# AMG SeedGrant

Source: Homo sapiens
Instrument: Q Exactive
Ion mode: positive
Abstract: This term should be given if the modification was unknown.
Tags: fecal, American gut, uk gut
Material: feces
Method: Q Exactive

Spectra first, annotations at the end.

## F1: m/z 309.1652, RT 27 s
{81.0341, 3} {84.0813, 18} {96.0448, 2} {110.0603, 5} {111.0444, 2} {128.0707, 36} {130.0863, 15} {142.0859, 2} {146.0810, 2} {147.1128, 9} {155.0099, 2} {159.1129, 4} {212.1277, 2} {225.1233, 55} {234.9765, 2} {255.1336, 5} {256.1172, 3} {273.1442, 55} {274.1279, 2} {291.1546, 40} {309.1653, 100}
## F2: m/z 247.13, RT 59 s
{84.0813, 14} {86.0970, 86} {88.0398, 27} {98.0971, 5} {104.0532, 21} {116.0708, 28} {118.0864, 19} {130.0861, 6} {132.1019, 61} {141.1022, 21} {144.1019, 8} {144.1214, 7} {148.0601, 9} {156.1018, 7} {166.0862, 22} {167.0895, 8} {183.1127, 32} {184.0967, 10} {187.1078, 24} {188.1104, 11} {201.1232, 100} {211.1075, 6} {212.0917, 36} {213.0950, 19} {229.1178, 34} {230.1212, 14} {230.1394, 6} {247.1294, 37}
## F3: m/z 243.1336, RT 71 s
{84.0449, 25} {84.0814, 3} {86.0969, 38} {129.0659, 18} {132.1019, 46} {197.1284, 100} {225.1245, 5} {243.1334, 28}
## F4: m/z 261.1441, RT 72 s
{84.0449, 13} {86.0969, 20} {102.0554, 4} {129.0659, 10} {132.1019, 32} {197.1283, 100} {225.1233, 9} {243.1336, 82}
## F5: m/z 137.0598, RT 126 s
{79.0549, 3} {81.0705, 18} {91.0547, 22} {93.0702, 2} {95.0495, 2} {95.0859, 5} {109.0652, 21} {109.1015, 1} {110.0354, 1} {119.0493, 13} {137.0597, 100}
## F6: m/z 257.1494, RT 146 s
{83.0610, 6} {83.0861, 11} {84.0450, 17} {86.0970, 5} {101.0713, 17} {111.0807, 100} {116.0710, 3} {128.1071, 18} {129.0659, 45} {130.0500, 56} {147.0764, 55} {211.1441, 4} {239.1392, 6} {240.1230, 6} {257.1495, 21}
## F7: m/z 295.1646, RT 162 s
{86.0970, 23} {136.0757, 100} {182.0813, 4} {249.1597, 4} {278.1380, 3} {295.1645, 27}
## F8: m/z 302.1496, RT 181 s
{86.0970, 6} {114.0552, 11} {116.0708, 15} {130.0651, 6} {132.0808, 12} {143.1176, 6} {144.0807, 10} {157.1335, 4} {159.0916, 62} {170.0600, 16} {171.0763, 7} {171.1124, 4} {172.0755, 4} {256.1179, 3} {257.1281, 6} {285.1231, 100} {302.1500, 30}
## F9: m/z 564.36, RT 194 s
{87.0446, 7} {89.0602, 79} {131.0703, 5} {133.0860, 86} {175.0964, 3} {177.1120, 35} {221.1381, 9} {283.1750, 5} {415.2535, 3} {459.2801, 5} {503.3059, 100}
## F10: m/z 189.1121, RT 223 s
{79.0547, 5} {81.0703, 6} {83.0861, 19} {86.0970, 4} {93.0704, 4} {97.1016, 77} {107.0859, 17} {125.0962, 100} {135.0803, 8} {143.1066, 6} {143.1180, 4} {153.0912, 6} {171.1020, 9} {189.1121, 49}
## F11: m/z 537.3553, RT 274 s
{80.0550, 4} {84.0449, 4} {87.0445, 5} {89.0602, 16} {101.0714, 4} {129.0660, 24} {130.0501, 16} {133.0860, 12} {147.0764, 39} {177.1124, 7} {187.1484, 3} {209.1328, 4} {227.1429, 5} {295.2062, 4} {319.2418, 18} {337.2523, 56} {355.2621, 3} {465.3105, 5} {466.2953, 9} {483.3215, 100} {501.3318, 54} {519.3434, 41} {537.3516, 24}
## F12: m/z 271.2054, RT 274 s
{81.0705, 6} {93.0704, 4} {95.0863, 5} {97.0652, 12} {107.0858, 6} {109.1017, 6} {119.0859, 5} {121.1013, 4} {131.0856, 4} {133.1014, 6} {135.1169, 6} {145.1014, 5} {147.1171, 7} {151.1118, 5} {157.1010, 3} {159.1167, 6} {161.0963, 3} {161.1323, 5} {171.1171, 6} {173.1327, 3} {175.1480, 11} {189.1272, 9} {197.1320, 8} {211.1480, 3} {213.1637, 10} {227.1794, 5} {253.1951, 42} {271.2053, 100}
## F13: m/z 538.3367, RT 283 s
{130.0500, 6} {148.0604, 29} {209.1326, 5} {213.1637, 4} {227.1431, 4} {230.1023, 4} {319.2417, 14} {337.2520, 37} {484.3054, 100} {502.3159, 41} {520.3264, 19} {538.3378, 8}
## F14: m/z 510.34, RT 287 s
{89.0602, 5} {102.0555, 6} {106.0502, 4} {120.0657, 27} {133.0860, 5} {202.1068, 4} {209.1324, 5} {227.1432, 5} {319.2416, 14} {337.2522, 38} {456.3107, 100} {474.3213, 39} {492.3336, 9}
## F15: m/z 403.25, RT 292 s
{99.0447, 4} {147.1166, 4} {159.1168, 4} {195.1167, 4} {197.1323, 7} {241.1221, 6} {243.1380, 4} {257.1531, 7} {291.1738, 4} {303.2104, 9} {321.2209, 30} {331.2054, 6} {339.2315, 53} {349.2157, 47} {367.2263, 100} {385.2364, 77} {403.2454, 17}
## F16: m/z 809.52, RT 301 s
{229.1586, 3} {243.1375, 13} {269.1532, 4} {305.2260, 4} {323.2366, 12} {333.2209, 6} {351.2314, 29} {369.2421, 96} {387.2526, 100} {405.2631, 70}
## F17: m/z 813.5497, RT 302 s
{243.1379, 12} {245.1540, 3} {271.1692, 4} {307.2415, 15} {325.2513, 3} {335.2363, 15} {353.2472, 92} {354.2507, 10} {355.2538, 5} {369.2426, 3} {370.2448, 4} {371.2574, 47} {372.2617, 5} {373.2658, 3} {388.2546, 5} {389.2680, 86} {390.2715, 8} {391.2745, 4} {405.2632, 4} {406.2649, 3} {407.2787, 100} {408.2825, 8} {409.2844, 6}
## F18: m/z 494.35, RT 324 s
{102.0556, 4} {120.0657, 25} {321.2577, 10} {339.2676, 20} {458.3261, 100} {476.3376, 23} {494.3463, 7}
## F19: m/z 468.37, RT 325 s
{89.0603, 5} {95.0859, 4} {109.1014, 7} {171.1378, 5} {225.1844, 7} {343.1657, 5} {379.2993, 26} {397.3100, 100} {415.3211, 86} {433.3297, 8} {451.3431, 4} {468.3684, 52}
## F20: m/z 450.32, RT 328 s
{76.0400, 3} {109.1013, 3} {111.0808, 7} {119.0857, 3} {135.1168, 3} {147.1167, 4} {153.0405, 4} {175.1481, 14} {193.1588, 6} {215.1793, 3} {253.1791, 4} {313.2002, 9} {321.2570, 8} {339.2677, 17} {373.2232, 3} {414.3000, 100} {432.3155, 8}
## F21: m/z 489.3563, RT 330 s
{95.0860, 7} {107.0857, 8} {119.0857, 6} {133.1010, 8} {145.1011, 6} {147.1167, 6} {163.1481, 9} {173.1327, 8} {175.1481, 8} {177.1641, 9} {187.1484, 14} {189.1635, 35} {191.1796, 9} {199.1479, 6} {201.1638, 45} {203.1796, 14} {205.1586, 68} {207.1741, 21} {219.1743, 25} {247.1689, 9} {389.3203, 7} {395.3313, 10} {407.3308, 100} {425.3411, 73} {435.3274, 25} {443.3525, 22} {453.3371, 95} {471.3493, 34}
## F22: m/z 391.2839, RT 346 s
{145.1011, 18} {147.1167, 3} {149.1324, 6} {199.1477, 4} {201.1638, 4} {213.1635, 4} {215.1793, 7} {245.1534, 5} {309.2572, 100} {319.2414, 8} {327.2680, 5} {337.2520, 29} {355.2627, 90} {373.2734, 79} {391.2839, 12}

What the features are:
F1 (309.1652): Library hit: fructosyl-lysine; C12H24N2O7; [M+H]+; C(=O)(CNCCCCC(N)C(=O)O)C(O)C(O)C(O)CO.
Peaks:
- 81.0341 C5H5O+
- 84.0813 C5H10N+
- 96.0448 C5H6NO+
- 110.0603 C6H8NO+
- 111.0444 C6H7O2+
- 128.0707 C6H10NO2+
- 130.0863 C6H12NO2+
- 146.0810 C6H12NO3+
- 147.1128 C6H15N2O2+
- 159.1129 C7H15N2O2+
- 212.1277 C11H18NO3+ (CH7NO4 lost)
- 225.1233 C11H17N2O3+ (CH8O4 lost)
- 255.1336 C12H19N2O4+ (3 H2O lost)
- 256.1172 C12H18NO5+ (2 H2O + NH3 lost)
- 273.1442 C12H21N2O5+ (2 H2O lost)
- 291.1546 C12H23N2O6+ (H2O lost)
- 309.1653 C12H25N2O7+ precursor
F2 (247.1300): Tentative: aspartylleucine (C10H18N2O5, [M+H]+), CC(C)CC(NC(=O)C(N)CC(=O)O)C(=O)O, or a close isomer. Compound class: Carboxylic acids and derivatives.
Peaks:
- 84.0813 C5H10N+
- 86.0970 C5H12N+
- 88.0398 C3H6NO2+
- 116.0708 C5H10NO2+
- 132.1019 C6H14NO2+
- 141.1022 C7H13N2O+
- 156.1018 C8H14NO2+ (C2H5NO3 lost)
- 166.0862 C9H12NO2+ (CH7NO3 lost)
- 183.1127 C9H15N2O2+ (CH2O2 + H2O lost)
- 184.0967 C9H14NO3+ (CH5NO2 lost)
- 187.1078 C8H15N2O3+ (C2H4O2 lost)
- 201.1232 C9H17N2O3+ (CH2O2 lost)
- 212.0917 C10H14NO4+ (H2O + NH3 lost)
- 229.1178 C10H17N2O4+ (H2O lost)
- 247.1294 C10H19N2O5+ precursor
F3 (243.1336): Formula C11H18N2O4, ion [M+H]+. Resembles PyroglutamylIsoleucine (C(=O)(O)C(NC(=O)C1CCC(=O)N1)C(C)CC) but not peak for peak; possibly an isomer. (Organic acids and derivatives / Carboxylic acids and derivatives) May be an in-source fragment of F4.
Peaks:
- 86.0969 C5H12N+
- 129.0659 C5H9N2O2+
- 132.1019 C6H14NO2+
- 197.1284 C10H17N2O2+ (CH2O2 lost)
- 225.1245 C11H17N2O3+ (H2O lost)
- 243.1334 C11H19N2O4+ precursor
F4 (261.1441): Formula C11H20N2O5, ion [M+H]+. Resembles gamma-Glutamylleucine (CC(C)CC(NC(=O)CCC(N)C(=O)O)C(=O)O) but not peak for peak; possibly an isomer.
Peaks:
- 84.0449 C4H6NO+
- 86.0969 C5H12N+
- 132.1019 C6H14NO2+
- 197.1283 C10H17N2O2+ (CH2O2 + H2O lost)
- 243.1336 C11H19N2O4+ (H2O lost)
F5 (137.0598): Tentative: Phenylacetic acid (C8H8O2, [M+H]+), O=C(O)Cc1ccccc1, or a close isomer. The isomer Anisaldehyde (COc1ccc(C=O)cc1) fits about as well. (Benzenoids > Benzene and substituted derivatives).
Peaks:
- 81.0705 C6H9+ (C2O2 lost)
- 91.0547 C7H7+ (CH2O2 lost)
- 93.0702 C7H9+ (CO2 lost)
- 95.0495 C6H7O+ (C2H2O lost)
- 109.0652 C7H9O+ (CO lost)
- 119.0493 C8H7O+ (H2O lost)
- 137.0597 C8H9O2+ precursor
F6 (257.1494): Level 2: C12H20N2O4 | [M+H]+ | CCCCC=CC(=O)NC(CCC(N)=O)C(=O)O.
Peaks:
- 83.0610 C4H7N2+
- 83.0861 C6H11+
- 84.0450 C4H6NO+
- 101.0713 C4H9N2O+
- 111.0807 C7H11O+
- 128.1071 C7H14NO+
- 129.0659 C5H9N2O2+
- 130.0500 C5H8NO3+
- 147.0764 C5H11N2O3+
- 211.1441 C11H19N2O2+ (CH2O2 lost)
- 239.1392 C12H19N2O3+ (H2O lost)
- 240.1230 C12H18NO4+ (NH3 lost)
- 257.1495 C12H21N2O4+ precursor
F7 (295.1646): C15H22N2O4, seen as [M+H]+. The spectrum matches H-Tyr-Ile-OH, CCC(C)C(NC(=O)C(N)Cc1ccc(O)cc1)C(=O)O (MSI level 2). The spectrum does not separate it from H-Tyr-Leu-OH (CC(C)CC(NC(=O)C(N)Cc1ccc(O)cc1)C(=O)O).
Peaks:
- 86.0970 C5H12N+
- 136.0757 C8H10NO+
- 249.1597 C14H21N2O2+ (CH2O2 lost)
- 278.1380 C15H20NO4+ (NH3 lost)
- 295.1645 C15H23N2O4+ precursor
F8 (302.1496): Formula C16H19N3O3, ion [M+H]+. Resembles trp-pro (NC(Cc1c[nH]c2ccccc12)C(=O)N1CCCC1C(=O)O) but not peak for peak; possibly an isomer. Compound class: Organic acids and derivatives / Carboxylic acids and derivatives.
Peaks:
- 132.0808 C9H10N+
- 144.0807 C10H10N+
- 159.0916 C10H11N2+
- 170.0600 C11H8NO+
- 257.1281 C15H17N2O2+ (CH3NO lost)
- 285.1231 C16H17N2O3+ (NH3 lost)
- 302.1500 C16H20N3O3+ precursor
F9 (564.3600): Formula only (level 4): C24H50O13, [M+NH4]+.
Peaks:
- 87.0446 C4H7O2+
- 89.0602 C4H9O2+
- 131.0703 C6H11O3+
- 133.0860 C6H13O3+
- 177.1120 C8H17O4+
- 221.1381 C10H21O5+
- 283.1750 C12H27O7+
- 459.2801 C20H43O11+
- 503.3059 C22H47O12+ (C2H7NO lost)
F10 (189.1121): C9H16O4, seen as [M+H]+. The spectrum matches Azelaic acid, O=C(O)CCCCCCCC(=O)O (MSI level 2).
Peaks:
- 79.0547 C6H7+
- 81.0703 C6H9+
- 83.0861 C6H11+
- 93.0704 C7H9+ (C2H8O4 lost)
- 97.1016 C7H13+ (C2H4O4 lost)
- 107.0859 C8H11+ (CH6O4 lost)
- 125.0962 C8H13O+ (CH2O2 + H2O lost)
- 135.0803 C9H11O+ (3 H2O lost)
- 143.1066 C8H15O2+ (CH2O2 lost)
- 153.0912 C9H13O2+ (2 H2O lost)
- 171.1020 C9H15O3+ (H2O lost)
- 189.1121 C9H17O4+ precursor
F11 (537.3553): Level 3: C29H48N2O7 | [M+H]+ | Gln-CA or isomer | C1(C(C)CCC(=O)NC(CCC(N)=O)C(=O)O)CCC2C3C(O)CC4CC(O)CCC4(C)C3CC(O)C12C.
Peaks:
- 84.0449 C4H6NO+
- 101.0714 C4H9N2O+
- 129.0660 C5H9N2O2+
- 130.0501 C5H8NO3+
- 147.0764 C5H11N2O3+
- 209.1328 C16H17+
- 227.1429 C16H19O+
- 295.2062 C21H27O+
- 355.2621 C24H35O2+
- 465.3105 C29H41N2O3+ (H8O4 lost)
- 466.2953 C29H40NO4+ (H9NO3 lost)
- 483.3215 C29H43N2O4+ (3 H2O lost)
- 501.3318 C29H45N2O5+ (2 H2O lost)
- 519.3434 C29H47N2O6+ (H2O lost)
- 537.3516 C29H49N2O7+ precursor
F12 (271.2054): C19H28O2, seen as [M+H-H2O]+. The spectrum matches Dehydroepiandrosterone, CC12CCC3C(CC=C4CC(O)CCC43C)C1CCC2=O (MSI level 2).
Peaks:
- 81.0705 C6H9+
- 93.0704 C7H9+
- 95.0863 C7H11+
- 97.0652 C6H9O+
- 107.0858 C8H11+
- 109.1017 C8H13+
- 119.0859 C9H11+
- 121.1013 C9H13+
- 131.0856 C10H11+
- 133.1014 C10H13+
- 135.1169 C10H15+
- 145.1014 C11H13+
- 147.1171 C11H15+
- 151.1118 C10H15O+
- 157.1010 C12H13+
- 159.1167 C12H15+
- 161.0963 C11H13O+
- 161.1323 C12H17+
- 171.1171 C13H15+
- 173.1327 C13H17+ (C6H10O lost)
- 175.1480 C13H19+ (C6H8O lost)
- 189.1272 C13H17O+ (C6H10 lost)
- 197.1320 C15H17+ (C4H10O lost)
- 211.1480 C16H19+ (C3H8O lost)
- 213.1637 C16H21+ (C3H6O lost)
- 227.1794 C17H23+ (C2H4O lost)
- 253.1951 C19H25+ (H2O lost)
- 271.2053 C19H27O+ precursor
F13 (538.3367): Neutral formula C29H47NO8 ([M+H]+); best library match Glu-CA, SMILES CC(CCC(=O)NC(CCC(=O)O)C(=O)O)C1CCC2C3C(O)CC4CC(O)CCC4(C)C3CC(O)C12C.
Peaks:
- 130.0500 C5H8NO3+
- 148.0604 C5H10NO4+
- 209.1326 C16H17+
- 213.1637 C16H21+
- 227.1431 C16H19O+
- 230.1023 C10H16NO5+
- 484.3054 C29H42NO5+ (3 H2O lost)
- 502.3159 C29H44NO6+ (2 H2O lost)
- 520.3264 C29H46NO7+ (H2O lost)
- 538.3378 C29H48NO8+ precursor
F14 (510.3400): Tentative: Thr-CA (C28H47NO7, [M+H]+), C1(C(C)CCC(=O)NC(C(=O)O)C(C)O)CCC2C3C(O)CC4CC(O)CCC4(C)C3CC(O)C12C, or a close isomer. The isomer Thr-bMCA (CC(O)C(NC(=O)CCC(C)C1CCC2C3C(O)C(O)C4CC(O)CCC4(C)C3CCC12C)C(=O)O) fits about as well.
Peaks:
- 102.0555 C4H8NO2+
- 120.0657 C4H10NO3+
- 202.1068 C9H16NO4+
- 209.1324 C16H17+
- 227.1432 C16H19O+
- 456.3107 C28H42NO4+ (3 H2O lost)
- 474.3213 C28H44NO5+ (2 H2O lost)
F15 (403.2500): C24H34O5, seen as [M+H]+. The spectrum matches Dehydrocholic acid, CC(CCC(=O)O)C1CCC2C3C(=O)CC4CC(=O)CCC4(C)C3CC(=O)C12C (MSI level 2). Belongs to Lipids and lipid-like molecules / Steroids and steroid derivatives.
Peaks:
- 99.0447 C5H7O2+
- 147.1166 C11H15+
- 159.1168 C12H15+
- 195.1167 C15H15+
- 197.1323 C15H17+
- 241.1221 C16H17O2+
- 243.1380 C16H19O2+
- 257.1531 C17H21O2+
- 291.1738 C21H23O+
- 303.2104 C23H27+
- 321.2209 C23H29O+ (CH6O4 lost)
- 331.2054 C24H27O+ (H8O4 lost)
- 339.2315 C23H31O2+ (CH2O2 + H2O lost)
- 349.2157 C24H29O2+ (3 H2O lost)
- 367.2263 C24H31O3+ (2 H2O lost)
- 385.2364 C24H33O4+ (H2O lost)
- 403.2454 C24H35O5+ precursor
F16 (809.5200): C24H36O5, [2M+H]+: 3a-7,12-diketo-cholanic-acid or an isomer (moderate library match). CC(CCC(=O)O)C1CCC2C3C(=O)CC4CC(O)CCC4(C)C3CC(=O)C12C.
Peaks:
- 229.1586 C16H21O+
- 243.1375 C16H19O2+
- 269.1532 C18H21O2+
- 305.2260 C23H29+
- 323.2366 C23H31O+
- 333.2209 C24H29O+
- 351.2314 C24H31O2+
- 369.2421 C24H33O3+
- 387.2526 C24H35O4+
- 405.2631 C24H37O5+
F17 (813.5497): Putatively 3-alpha-7-beta-12-keto (C24H38O5, [2M+H]+): C1C(=O)C2(C)C(C(C)CCC(=O)O)CCC2C2C(O)CC3CC(O)CCC3(C)C12.
Peaks:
- 243.1379 C16H19O2+
- 245.1540 C16H21O2+
- 271.1692 C18H23O2+
- 307.2415 C23H31+
- 325.2513 C23H33O+
- 335.2363 C24H31O+
- 353.2472 C24H33O2+
- 371.2574 C24H35O3+
- 389.2680 C24H37O4+
- 407.2787 C24H39O5+
F18 (494.3500): Level 3: C28H47NO6 | [M+H]+ | Thr-DCA or isomer | CC(O)C(NC(=O)CCC(C)C1CCC2C3CCC4CC(O)CCC4(C)C3CC(O)C12C)C(=O)O Ambiguous: Thr-UDCA (CC(O)C(NC(=O)CCC(C)C1CCC2C3C(O)CC4CC(O)CCC4(C)C3CCC12C)C(=O)O) fits too.
Peaks:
- 102.0556 C4H8NO2+
- 120.0657 C4H10NO3+
- 458.3261 C28H44NO4+ (2 H2O lost)
- 476.3376 C28H46NO5+ (H2O lost)
- 494.3463 C28H48NO6+ precursor
F19 (468.3700): C27H46O5, [M+NH4]+: trihydroxycholestanoic acid or an isomer (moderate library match). CC(CCCC(C)C1CCC2C3C(O)CC4CC(O)CCC4(C)C3CC(O)C12C)C(=O)O. Belongs to Lipids and lipid-like molecules > Steroids and steroid derivatives.
Peaks:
- 109.1014 C8H13+
- 171.1378 C10H19O2+
- 379.2993 C27H39O+ (H11NO4 lost)
- 397.3100 C27H41O2+ (H9NO3 lost)
- 415.3211 C27H43O3+ (2 H2O + NH3 lost)
- 433.3297 C27H45O4+ (H2O + NH3 lost)
- 468.3684 C27H50NO5+ precursor
F20 (450.3200): Tentative: Glycoursodeoxycholic acid (C26H43NO5, [M+H]+), CC(CCC(=O)NCC(=O)O)C1CCC2C3C(O)CC4CC(O)CCC4(C)C3CCC12C, or a close isomer. The spectrum does not separate it from glycodeoxycholic acid (CC(CCC(=O)NCC(=O)O)C1CCC2C3CCC4CC(O)CCC4(C)C3CC(O)C12C). Class: Steroids and steroid derivatives.
Peaks:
- 76.0400 C2H6NO2+
- 175.1481 C13H19+
- 215.1793 C16H23+
- 321.2570 C24H33+
- 339.2677 C24H35O+
- 414.3000 C26H40NO3+ (2 H2O lost)
F21 (489.3563): Formula C30H48O5, ion [M+H]+. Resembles uncaric acid (C1C(O)C2C(C)(C)C(O)CCC2(C)C2CC=C3C4C(C(=O)O)(CCC(C)C4(C)O)CCC3(C)C12C) but not peak for peak; possibly an isomer. Ambiguous: euscaphic acid (CC1CCC2(C(=O)O)CCC3(C)C(=CCC4C5(C)CC(O)C(O)C(C)(C)C5CCC43C)C2C1(C)O) fits too. (Lipids and lipid-like molecules > Prenol lipids).
Peaks:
- 95.0860 C7H11+
- 107.0857 C8H11+
- 119.0857 C9H11+
- 145.1011 C11H13+
- 147.1167 C11H15+
- 163.1481 C12H19+
- 177.1641 C13H21+
- 187.1484 C14H19+
- 189.1635 C14H21+
- 191.1796 C14H23+
- 201.1638 C15H21+
- 203.1796 C15H23+
- 205.1586 C14H21O+
- 207.1741 C14H23O+
- 219.1743 C15H23O+
- 389.3203 C29H41+
- 407.3308 C29H43O+ (CH6O4 lost)
- 425.3411 C29H45O2+ (CH2O2 + H2O lost)
- 453.3371 C30H45O3+ (2 H2O lost)
- 471.3493 C30H47O4+ (H2O lost)
F22 (391.2839): [M+H]+, C24H38O4, CC(CCC(=O)O)C1CCC2C3CCC4CC(O)CCC4(C)C3CC(=O)C12C, 12-Ketolithocholic acid [level 2] Stereochemistry is not determined. Class: Lipids and lipid-like molecules > Steroids and steroid derivatives.
Peaks:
- 145.1011 C11H13+
- 147.1167 C11H15+
- 149.1324 C11H17+
- 199.1477 C15H19+
- 201.1638 C15H21+
- 213.1635 C16H21+
- 215.1793 C16H23+
- 245.1534 C16H21O2+
- 309.2572 C23H33+ (CH6O4 lost)
- 319.2414 C24H31+ (H8O4 lost)
- 327.2680 C23H35O+ (CH2O2 + H2O lost)
- 337.2520 C24H33O+ (3 H2O lost)
- 355.2627 C24H35O2+ (2 H2O lost)
- 373.2734 C24H37O3+ (H2O lost)
- 391.2839 C24H39O4+ precursor
